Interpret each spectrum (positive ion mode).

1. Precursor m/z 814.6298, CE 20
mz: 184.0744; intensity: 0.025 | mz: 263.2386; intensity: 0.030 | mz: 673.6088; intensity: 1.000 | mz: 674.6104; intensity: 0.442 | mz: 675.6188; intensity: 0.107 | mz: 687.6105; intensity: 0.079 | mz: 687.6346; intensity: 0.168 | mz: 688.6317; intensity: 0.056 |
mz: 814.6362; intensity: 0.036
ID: Level 3: PE 41:2 | C46H88NO8P | [M+H]+. Only the total of carbons and double bonds is known. It comes off at 349 s.

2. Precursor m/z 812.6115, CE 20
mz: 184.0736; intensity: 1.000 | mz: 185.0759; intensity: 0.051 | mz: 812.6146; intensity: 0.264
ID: Lipid PC 38:3 (C46H86NO8P, [M+H]+); chains and positions are not fixed. It comes off at 282 s.

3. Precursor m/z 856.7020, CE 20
mz: 353.2469; intensity: 0.175; annotation: C24H33O2+ | mz: 371.2522; intensity: 0.375 | mz: 371.2678; intensity: 0.238 | mz: 389.2683; intensity: 0.730; annotation: C24H37O4+ | mz: 390.2716; intensity: 0.180 | mz: 397.3823; intensity: 1.000; annotation: C29H49+ | mz: 398.3811; intensity: 0.258; annotation: C28H48N+ | mz: 407.2791; intensity: 0.860; annotation: C24H39O5+ |
mz: 408.2796; intensity: 0.185 | mz: 425.2920; intensity: 0.278; annotation: C24H41O6+
ID: Composition C53H94NO7+; not identified further. Class: Steroids and steroid derivatives. It comes off at 358 s.

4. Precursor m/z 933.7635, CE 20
mz: 225.2863; intensity: 0.192 | mz: 590.5295; intensity: 0.222 | mz: 594.2653; intensity: 0.202 | mz: 607.5413; intensity: 1.000 | mz: 620.5391; intensity: 0.212; annotation: C42H70NO2+ | mz: 649.5034; intensity: 0.232 | mz: 678.6570; intensity: 0.242; annotation: C47H84NO+ | mz: 704.0094; intensity: 0.252 |
mz: 720.0807; intensity: 0.192
ID: Composition C59H101N2O6+; not identified further. This ion alone may not settle the call. It comes off at 449 s.

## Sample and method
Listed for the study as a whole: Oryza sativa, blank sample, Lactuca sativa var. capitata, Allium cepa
MS platform: Waters Xevo G2 Q-Tof
Sample: tissue: pericarp; organism: Benincasa hispida
Data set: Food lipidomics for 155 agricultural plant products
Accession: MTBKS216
